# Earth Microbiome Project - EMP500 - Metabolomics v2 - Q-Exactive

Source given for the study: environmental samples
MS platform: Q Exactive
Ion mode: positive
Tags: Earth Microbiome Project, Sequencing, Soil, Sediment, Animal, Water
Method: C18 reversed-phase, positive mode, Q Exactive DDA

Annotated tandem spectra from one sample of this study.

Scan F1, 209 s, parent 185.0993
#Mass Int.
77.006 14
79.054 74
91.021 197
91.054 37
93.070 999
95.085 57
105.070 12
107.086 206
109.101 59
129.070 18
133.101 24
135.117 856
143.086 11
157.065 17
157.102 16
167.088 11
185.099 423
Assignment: Ion formula C10H17OS+; adduct and structure open.
Peak assignments: 185.099 precursor | 135.117 C10H15+ loss of H2OS | 109.101 C8H13+ loss of C2H4OS | 107.086 C8H11+ loss of C2H6OS | 95.085 C7H11+ loss of C3H6OS | 93.070 C7H9+ loss of C3H8OS | 91.021 C3H7OS+ loss of C7H10 | 79.054 C6H7+

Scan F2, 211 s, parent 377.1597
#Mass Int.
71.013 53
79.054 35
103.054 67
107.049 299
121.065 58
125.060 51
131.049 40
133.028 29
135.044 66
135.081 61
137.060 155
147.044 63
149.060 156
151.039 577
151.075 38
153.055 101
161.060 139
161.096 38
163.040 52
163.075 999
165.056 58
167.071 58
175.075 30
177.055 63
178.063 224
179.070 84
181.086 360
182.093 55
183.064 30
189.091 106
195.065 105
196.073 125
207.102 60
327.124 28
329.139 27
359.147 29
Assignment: Ion formula C20H25O7+; adduct and structure open.
Peak assignments: 207.102 C12H15O3+ | 196.073 C10H12O4+• | 195.065 C10H11O4+ | 189.091 C12H13O2+ | 181.086 C10H13O3+ | 179.070 C10H11O3+ | 178.063 C10H10O3+• | 177.055 C10H9O3+ | 167.071 C9H11O3+ | 163.075 C10H11O2+ | 163.040 C9H7O3+ | 161.060 C10H9O2+ | 153.055 C8H9O3+ | 151.039 C8H7O3+ | 149.060 C9H9O2+ | 147.044 C9H7O2+ | 137.060 C8H9O2+ | 135.081 C9H11O+ | 135.044 C8H7O2+ | 125.060 C7H9O2+ | 121.065 C8H9O+ | 107.049 C7H7O+ | 103.054 C8H7+ | 71.013 C3H3O2+

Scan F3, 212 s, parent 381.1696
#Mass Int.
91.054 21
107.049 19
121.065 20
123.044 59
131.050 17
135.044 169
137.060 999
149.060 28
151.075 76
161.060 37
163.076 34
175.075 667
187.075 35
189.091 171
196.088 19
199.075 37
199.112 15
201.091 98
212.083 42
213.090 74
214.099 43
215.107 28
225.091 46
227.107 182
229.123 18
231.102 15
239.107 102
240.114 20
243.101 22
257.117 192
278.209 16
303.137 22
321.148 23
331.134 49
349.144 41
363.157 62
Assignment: Ion formula C23H25O5+; adduct and structure open.
Peak assignments: 349.144 C22H21O4+ loss of CH4O | 257.117 C16H17O3+ | 239.107 C16H15O2+ | 227.107 C15H15O2+ | 225.091 C15H13O2+ | 213.090 C14H13O2+ | 201.091 C13H13O2+ | 189.091 C12H13O2+ | 175.075 C11H11O2+ | 151.075 C9H11O2+ | 137.060 C8H9O2+ | 135.044 C8H7O2+ | 123.044 C7H7O2+

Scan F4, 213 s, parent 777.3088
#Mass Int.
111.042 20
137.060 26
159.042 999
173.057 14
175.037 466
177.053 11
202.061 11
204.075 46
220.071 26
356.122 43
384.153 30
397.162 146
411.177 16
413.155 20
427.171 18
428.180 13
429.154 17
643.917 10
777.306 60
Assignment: Unassigned.

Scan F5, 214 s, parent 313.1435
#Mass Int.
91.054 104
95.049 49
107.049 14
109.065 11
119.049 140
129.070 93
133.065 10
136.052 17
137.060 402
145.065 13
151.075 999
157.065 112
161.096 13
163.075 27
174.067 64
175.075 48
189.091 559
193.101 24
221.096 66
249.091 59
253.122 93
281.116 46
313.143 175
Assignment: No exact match. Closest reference: 1-(4-hydroxy-3-methoxyphenyl)-6-methoxy-2,3-dimethyl-3,4-dihydro-1H-naphthalene-2,7-diol, COc1cc(C2c3cc(O)c(OC)cc3CC(C)C2(C)O)ccc1O ([M+H-H2O]+ 327.1591), shifted by -14.0157 (-CH2). That gives C19H21O4+. The scaffold is a hypothesis.
Peak assignments: 313.143 precursor | 189.091 C12H13O2+ | 175.075 C11H11O2+ | 157.065 C11H9O+ | 151.075 C9H11O2+ | 145.065 C10H9O+ | 137.060 C8H9O2+ | 133.065 C9H9O+ | 129.070 C10H9+ | 119.049 C8H7O+ | 107.049 C7H7O+ | 91.054 C7H7+

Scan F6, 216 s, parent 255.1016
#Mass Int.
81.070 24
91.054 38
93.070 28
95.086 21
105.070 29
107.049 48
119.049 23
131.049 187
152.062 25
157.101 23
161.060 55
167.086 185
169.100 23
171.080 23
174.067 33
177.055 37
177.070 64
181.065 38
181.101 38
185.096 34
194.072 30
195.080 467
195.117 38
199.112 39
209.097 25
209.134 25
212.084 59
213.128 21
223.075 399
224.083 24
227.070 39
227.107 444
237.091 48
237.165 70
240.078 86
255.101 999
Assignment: Ion formula C16H15O3+; adduct and structure open.
Peak assignments: 255.101 precursor | 240.078 C15H12O3+• | 237.091 C16H13O2+ loss of H2O | 227.107 C15H15O2+ loss of CO | 227.070 C14H11O3+ loss of C2H4 | 223.075 C15H11O2+ loss of CH4O | 212.084 C14H12O2+• | 209.097 C15H13O+ loss of CH2O2 | 199.112 C14H15O+ loss of C2O2 | 195.080 C14H11O+ loss of C2H4O2 | 185.096 C13H13O+ loss of C3H2O2 | 181.101 C14H13+ loss of C2H2O3 | 181.065 C13H9O+ loss of C3H6O2 | 177.070 C14H9+ loss of C2H6O3 | 177.055 C10H9O3+ loss of C6H6 | 171.080 C12H11O+ loss of C4H4O2 | 169.100 C13H13+ loss of C3H2O3 | 167.086 C13H11+ loss of C3H4O3 | 161.060 C10H9O2+ loss of C6H6O | 157.101 C12H13+ loss of C4H2O3 | 131.049 C9H7O+ | 119.049 C8H7O+ | 107.049 C7H7O+ | 105.070 C8H9+ | 93.070 C7H9+ | 91.054 C7H7+ | 81.070 C6H9+

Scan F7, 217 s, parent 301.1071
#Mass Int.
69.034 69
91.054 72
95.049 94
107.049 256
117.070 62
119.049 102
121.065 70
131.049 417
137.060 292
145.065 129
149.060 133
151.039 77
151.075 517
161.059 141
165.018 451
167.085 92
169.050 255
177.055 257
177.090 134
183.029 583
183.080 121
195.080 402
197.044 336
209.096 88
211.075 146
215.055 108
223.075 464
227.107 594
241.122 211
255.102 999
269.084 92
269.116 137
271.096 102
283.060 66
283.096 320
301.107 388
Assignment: Ion C17H17O5+, likely [M+H]+ of C17H16O5; structure open.
Peak assignments: 301.107 precursor | 283.096 C17H15O4+ loss of H2O | 271.096 C16H15O4+ loss of CH2O | 255.102 C16H15O3+ loss of CH2O2 | 227.107 C15H15O2+ loss of C2H2O3 | 223.075 C15H11O2+ loss of C2H6O3 | 211.075 C14H11O2+ loss of C3H6O3 | 209.096 C15H13O+ loss of C2H4O4 | 197.044 C9H9O5+ | 195.080 C14H11O+ | 183.080 C13H11O+ | 183.029 C8H7O5+ | 177.090 C11H13O2+ | 177.055 C10H9O3+ | 169.050 C8H9O4+ | 167.085 C13H11+ | 165.018 C8H5O4+ | 161.059 C10H9O2+ | 151.075 C9H11O2+ | 151.039 C8H7O3+ | 149.060 C9H9O2+ | 145.065 C10H9O+ | 137.060 C8H9O2+ | 131.049 C9H7O+ | 121.065 C8H9O+ | 119.049 C8H7O+ | 117.070 C9H9+ | 107.049 C7H7O+ | 95.049 C6H7O+ | 91.054 C7H7+ | 69.034 C4H5O+

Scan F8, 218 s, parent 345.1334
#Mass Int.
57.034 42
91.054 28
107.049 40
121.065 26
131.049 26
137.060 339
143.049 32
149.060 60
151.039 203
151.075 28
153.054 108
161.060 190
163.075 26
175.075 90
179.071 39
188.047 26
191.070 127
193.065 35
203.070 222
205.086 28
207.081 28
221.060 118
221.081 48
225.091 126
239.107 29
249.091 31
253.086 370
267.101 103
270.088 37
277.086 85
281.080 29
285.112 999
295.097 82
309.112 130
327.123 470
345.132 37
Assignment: Ion C19H21O6+, likely [M+H]+ of C19H20O6; structure open.
Peak assignments: 345.132 precursor | 327.123 C19H19O5+ loss of H2O | 309.112 C19H17O4+ loss of 2 H2O | 295.097 C18H15O4+ loss of CH6O2 | 285.112 C17H17O4+ loss of C2H4O2 | 277.086 C18H13O3+ loss of CH8O3 | 267.101 C17H15O3+ loss of C2H6O3 | 253.086 C16H13O3+ loss of C3H8O3 | 225.091 C15H13O2+ | 221.081 C12H13O4+ | 203.070 C12H11O3+ | 191.070 C11H11O3+ | 175.075 C11H11O2+ | 161.060 C10H9O2+ | 153.054 C8H9O3+ | 151.039 C8H7O3+ | 149.060 C9H9O2+ | 137.060 C8H9O2+ | 57.034 C3H5O+

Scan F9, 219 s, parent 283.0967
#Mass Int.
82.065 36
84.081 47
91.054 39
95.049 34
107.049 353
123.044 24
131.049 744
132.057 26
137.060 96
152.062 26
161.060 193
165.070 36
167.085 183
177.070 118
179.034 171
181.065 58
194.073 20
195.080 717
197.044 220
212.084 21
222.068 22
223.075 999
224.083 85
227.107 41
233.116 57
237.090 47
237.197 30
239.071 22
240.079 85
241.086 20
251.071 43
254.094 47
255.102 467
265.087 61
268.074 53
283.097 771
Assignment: Ion formula C17H15O4+; adduct and structure open.
Peak assignments: 283.097 precursor | 255.102 C16H15O3+ loss of CO | 251.071 C16H11O3+ loss of CH4O | 237.090 C16H13O2+ loss of CH2O2 | 227.107 C15H15O2+ loss of C2O2 | 223.075 C15H11O2+ loss of C2H4O2 | 195.080 C14H11O+ loss of C3H4O3 | 181.065 C13H9O+ | 179.034 C9H7O4+ | 177.070 C14H9+ | 167.085 C13H11+ | 161.060 C10H9O2+ | 137.060 C8H9O2+ | 131.049 C9H7O+ | 107.049 C7H7O+

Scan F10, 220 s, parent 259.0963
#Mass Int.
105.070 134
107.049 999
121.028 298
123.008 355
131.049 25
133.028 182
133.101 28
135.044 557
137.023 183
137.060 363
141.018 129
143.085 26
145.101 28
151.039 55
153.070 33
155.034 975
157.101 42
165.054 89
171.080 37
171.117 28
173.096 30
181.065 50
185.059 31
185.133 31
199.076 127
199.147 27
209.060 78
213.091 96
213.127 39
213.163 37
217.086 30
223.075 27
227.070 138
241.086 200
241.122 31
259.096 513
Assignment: Ion formula C15H15O4+; adduct and structure open.
Peak assignments: 259.096 precursor | 241.086 C15H13O3+ loss of H2O | 227.070 C14H11O3+ loss of CH4O | 213.091 C14H13O2+ loss of CH2O2 | 209.060 C14H9O2+ loss of CH6O2 | 199.076 C13H11O2+ loss of C2H4O2 | 181.065 C13H9O+ loss of C2H6O3 | 165.054 C9H9O3+ loss of C6H6O | 157.101 C12H13+ | 155.034 C7H7O4+ | 151.039 C8H7O3+ | 141.018 C6H5O4+ | 137.060 C8H9O2+ | 137.023 C7H5O3+ | 135.044 C8H7O2+ | 133.028 C8H5O2+ | 121.028 C7H5O2+ | 107.049 C7H7O+ | 105.070 C8H9+

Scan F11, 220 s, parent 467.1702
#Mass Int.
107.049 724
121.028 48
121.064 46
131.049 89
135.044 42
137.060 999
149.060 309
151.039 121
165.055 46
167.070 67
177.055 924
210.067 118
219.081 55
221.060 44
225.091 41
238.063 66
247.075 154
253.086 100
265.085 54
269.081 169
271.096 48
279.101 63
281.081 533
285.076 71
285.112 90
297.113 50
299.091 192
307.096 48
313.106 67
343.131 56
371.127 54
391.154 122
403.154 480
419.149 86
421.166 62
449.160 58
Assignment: Ion formula C26H27O8+; adduct and structure open.
Peak assignments: 449.160 C26H25O7+ loss of H2O | 419.149 C25H23O6+ loss of CH4O2 | 403.154 C25H23O5+ loss of CH2O2 + H2O | 391.154 C24H23O5+ loss of C2H4O3 | 371.127 C24H19O4+ loss of C2H8O4 | 313.106 C18H17O5+ | 307.096 C19H15O4+ | 299.091 C17H15O5+ | 297.113 C18H17O4+ | 285.112 C17H17O4+ | 285.076 C16H13O5+ | 281.081 C17H13O4+ | 279.101 C18H15O3+ | 271.096 C16H15O4+ | 269.081 C16H13O4+ | 253.086 C16H13O3+ | 247.075 C17H11O2+ | 225.091 C15H13O2+ | 221.060 C15H9O2+ | 219.081 C16H11O+ | 210.067 C14H10O2+• | 177.055 C10H9O3+ | 167.070 C9H11O3+ | 165.055 C9H9O3+ | 151.039 C8H7O3+ | 149.060 C9H9O2+ | 137.060 C8H9O2+ | 135.044 C8H7O2+ | 131.049 C9H7O+ | 121.064 C8H9O+ | 121.028 C7H5O2+ | 107.049 C7H7O+

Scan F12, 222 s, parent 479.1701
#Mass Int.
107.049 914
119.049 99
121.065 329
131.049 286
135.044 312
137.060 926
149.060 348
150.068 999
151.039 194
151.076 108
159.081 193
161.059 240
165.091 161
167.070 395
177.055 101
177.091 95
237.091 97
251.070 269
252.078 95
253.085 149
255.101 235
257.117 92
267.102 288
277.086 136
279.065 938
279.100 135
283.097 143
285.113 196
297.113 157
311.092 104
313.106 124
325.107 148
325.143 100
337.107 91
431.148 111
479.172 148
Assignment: Ion formula probably C27H27O8+.
Peak assignments: 479.172 precursor | 431.148 C26H23O6+ loss of CH4O2 | 337.107 C20H17O5+ | 325.143 C20H21O4+ | 325.107 C19H17O5+ | 313.106 C18H17O5+ | 311.092 C18H15O5+ | 285.113 C17H17O4+ | 283.097 C17H15O4+ | 279.065 C17H11O4+ | 277.086 C18H13O3+ | 267.102 C17H15O3+ | 257.117 C16H17O3+ | 255.101 C16H15O3+ | 251.070 C16H11O3+ | 237.091 C16H13O2+ | 177.091 C11H13O2+ | 177.055 C10H9O3+ | 167.070 C9H11O3+ | 165.091 C10H13O2+ | 161.059 C10H9O2+ | 159.081 C11H11O+ | 151.076 C9H11O2+ | 151.039 C8H7O3+ | 150.068 C9H10O2+• | 149.060 C9H9O2+ | 137.060 C8H9O2+ | 135.044 C8H7O2+ | 131.049 C9H7O+ | 121.065 C8H9O+ | 119.049 C8H7O+ | 107.049 C7H7O+

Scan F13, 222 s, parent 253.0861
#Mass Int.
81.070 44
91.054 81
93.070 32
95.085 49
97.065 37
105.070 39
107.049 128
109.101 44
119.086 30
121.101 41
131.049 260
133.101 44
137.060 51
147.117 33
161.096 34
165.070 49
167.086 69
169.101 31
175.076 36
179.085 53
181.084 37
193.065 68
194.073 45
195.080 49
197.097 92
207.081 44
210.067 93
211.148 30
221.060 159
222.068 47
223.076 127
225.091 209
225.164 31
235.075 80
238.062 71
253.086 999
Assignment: Ion formula C16H13O3+; adduct and structure open.
Peak assignments: 253.086 precursor | 238.062 C15H10O3+• | 235.075 C16H11O2+ loss of H2O | 225.091 C15H13O2+ loss of CO | 223.076 C15H11O2+ loss of CH2O | 222.068 C15H10O2+• | 221.060 C15H9O2+ loss of CH4O | 210.067 C14H10O2+• | 207.081 C15H11O+ loss of CH2O2 | 197.097 C14H13O+ loss of C2O2 | 195.080 C14H11O+ loss of C2H2O2 | 194.073 C14H10O+• | 193.065 C14H9O+ loss of C2H4O2 | 179.085 C14H11+ loss of C2H2O3 | 169.101 C13H13+ loss of C3O3 | 167.086 C13H11+ loss of C3H2O3 | 165.070 C13H9+ loss of C3H4O3 | 137.060 C8H9O2+ | 131.049 C9H7O+ | 107.049 C7H7O+ | 105.070 C8H9+ | 91.054 C7H7+

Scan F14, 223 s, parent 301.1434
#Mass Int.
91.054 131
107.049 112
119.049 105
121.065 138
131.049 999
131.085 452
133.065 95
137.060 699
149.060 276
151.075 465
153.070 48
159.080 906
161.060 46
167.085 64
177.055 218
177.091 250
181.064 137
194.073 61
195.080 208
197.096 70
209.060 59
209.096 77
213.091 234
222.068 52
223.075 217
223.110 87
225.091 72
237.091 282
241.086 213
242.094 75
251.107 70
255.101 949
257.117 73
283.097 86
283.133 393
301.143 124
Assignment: Ion formula C18H21O4+; adduct and structure open.
Peak assignments: 301.143 precursor | 283.133 C18H19O3+ loss of H2O | 257.117 C16H17O3+ loss of C2H4O | 255.101 C16H15O3+ loss of C2H6O | 251.107 C17H15O2+ loss of CH6O2 | 241.086 C15H13O3+ loss of C3H8O | 237.091 C16H13O2+ loss of C2H8O2 | 225.091 C15H13O2+ loss of C3H8O2 | 223.075 C15H11O2+ loss of C3H10O2 | 213.091 C14H13O2+ loss of C4H8O2 | 209.096 C15H13O+ loss of C3H8O3 | 197.096 C14H13O+ | 195.080 C14H11O+ | 181.064 C13H9O+ | 177.091 C11H13O2+ | 177.055 C10H9O3+ | 167.085 C13H11+ | 161.060 C10H9O2+ | 159.080 C11H11O+ | 153.070 C12H9+ | 151.075 C9H11O2+ | 149.060 C9H9O2+ | 137.060 C8H9O2+ | 133.065 C9H9O+ | 131.085 C10H11+ | 131.049 C9H7O+ | 121.065 C8H9O+ | 119.049 C8H7O+ | 107.049 C7H7O+ | 91.054 C7H7+

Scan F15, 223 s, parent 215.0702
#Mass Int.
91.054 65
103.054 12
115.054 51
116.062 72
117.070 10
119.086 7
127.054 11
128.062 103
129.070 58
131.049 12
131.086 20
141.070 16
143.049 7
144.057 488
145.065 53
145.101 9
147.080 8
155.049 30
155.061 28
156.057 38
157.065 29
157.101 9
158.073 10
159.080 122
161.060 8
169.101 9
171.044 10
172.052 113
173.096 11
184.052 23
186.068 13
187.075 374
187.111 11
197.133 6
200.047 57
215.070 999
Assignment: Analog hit: 1-Naphthoic acid methyl ester | COC(=O)c1cccc2ccccc12 | [M+H]+ | delta +27.9949 | +CO. That gives C13H10O3 ([M+H]+). The formula is firmer than the structure.
Peak assignments: 215.070 precursor | 187.075 C12H11O2+ loss of CO | 172.052 C11H8O2+• | 171.044 C11H7O2+ loss of C2H4O | 159.080 C11H11O+ loss of C2O2 | 157.065 C11H9O+ loss of C2H2O2 | 155.049 C11H7O+ loss of C2H4O2 | 145.065 C10H9O+ loss of C3H2O2 | 144.057 C10H8O+• | 143.049 C10H7O+ loss of C3H4O2 | 131.086 C10H11+ loss of C3O3 | 131.049 C9H7O+ loss of C4H4O2 | 129.070 C10H9+ loss of C3H2O3 | 128.062 C10H8+• | 127.054 C10H7+ loss of C3H4O3 | 116.062 C9H8+• | 115.054 C9H7+ | 103.054 C8H7+

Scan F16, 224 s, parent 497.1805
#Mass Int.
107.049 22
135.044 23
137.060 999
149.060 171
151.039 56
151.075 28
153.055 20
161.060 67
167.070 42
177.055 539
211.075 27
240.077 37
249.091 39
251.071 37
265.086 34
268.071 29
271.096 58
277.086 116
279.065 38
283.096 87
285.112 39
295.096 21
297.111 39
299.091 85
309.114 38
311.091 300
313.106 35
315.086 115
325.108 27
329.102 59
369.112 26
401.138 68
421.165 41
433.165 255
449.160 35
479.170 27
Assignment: Ion formula C27H29O9+; adduct and structure open.
Peak assignments: 433.165 C26H25O6+ loss of CH2O2 + H2O | 421.165 C25H25O6+ loss of C2H4O3 | 401.138 C25H21O5+ loss of C2H8O4 | 329.102 C18H17O6+ | 315.086 C17H15O6+ | 311.091 C18H15O5+ | 299.091 C17H15O5+ | 283.096 C17H15O4+ | 277.086 C18H13O3+ | 271.096 C16H15O4+ | 177.055 C10H9O3+ | 167.070 C9H11O3+ | 161.060 C10H9O2+ | 151.039 C8H7O3+ | 149.060 C9H9O2+ | 137.060 C8H9O2+

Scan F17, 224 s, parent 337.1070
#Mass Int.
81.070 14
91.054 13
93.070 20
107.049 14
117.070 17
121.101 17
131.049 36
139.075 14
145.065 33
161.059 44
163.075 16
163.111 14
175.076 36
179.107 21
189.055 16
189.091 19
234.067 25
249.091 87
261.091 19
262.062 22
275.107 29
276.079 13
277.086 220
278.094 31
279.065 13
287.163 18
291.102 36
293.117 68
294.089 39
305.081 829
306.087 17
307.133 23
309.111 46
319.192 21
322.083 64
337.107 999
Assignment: Ion formula C20H17O5+; adduct and structure open. May be an in-source fragment.
Peak assignments: 337.107 precursor | 309.111 C19H17O4+ loss of CO | 305.081 C19H13O4+ loss of CH4O | 293.117 C19H17O3+ loss of CO2 | 291.102 C19H15O3+ loss of CH2O2 | 277.086 C18H13O3+ loss of C2H4O2 | 249.091 C17H13O2+ loss of C3H4O3 | 175.076 C11H11O2+ | 161.059 C10H9O2+ | 131.049 C9H7O+

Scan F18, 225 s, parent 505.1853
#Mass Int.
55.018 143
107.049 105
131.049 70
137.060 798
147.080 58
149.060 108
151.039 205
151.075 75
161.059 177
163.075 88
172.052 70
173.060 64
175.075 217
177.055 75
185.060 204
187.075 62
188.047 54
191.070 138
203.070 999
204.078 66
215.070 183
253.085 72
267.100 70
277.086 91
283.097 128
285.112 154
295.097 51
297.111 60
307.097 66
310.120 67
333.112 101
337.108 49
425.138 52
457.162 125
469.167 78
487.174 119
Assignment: Ion formula C29H29O8+; adduct and structure open.
Peak assignments: 487.174 C29H27O7+ loss of H2O | 425.138 C27H21O5+ loss of C2H8O3 | 337.108 C20H17O5+ | 333.112 C21H17O4+ | 307.097 C19H15O4+ | 297.111 C18H17O4+ | 285.112 C17H17O4+ | 283.097 C17H15O4+ | 277.086 C18H13O3+ | 215.070 C13H11O3+ | 203.070 C12H11O3+ | 191.070 C11H11O3+ | 187.075 C12H11O2+ | 185.060 C12H9O2+ | 177.055 C10H9O3+ | 175.075 C11H11O2+ | 173.060 C11H9O2+ | 163.075 C10H11O2+ | 161.059 C10H9O2+ | 151.075 C9H11O2+ | 151.039 C8H7O3+ | 149.060 C9H9O2+ | 147.080 C10H11O+ | 137.060 C8H9O2+ | 131.049 C9H7O+ | 107.049 C7H7O+ | 55.018 C3H3O+
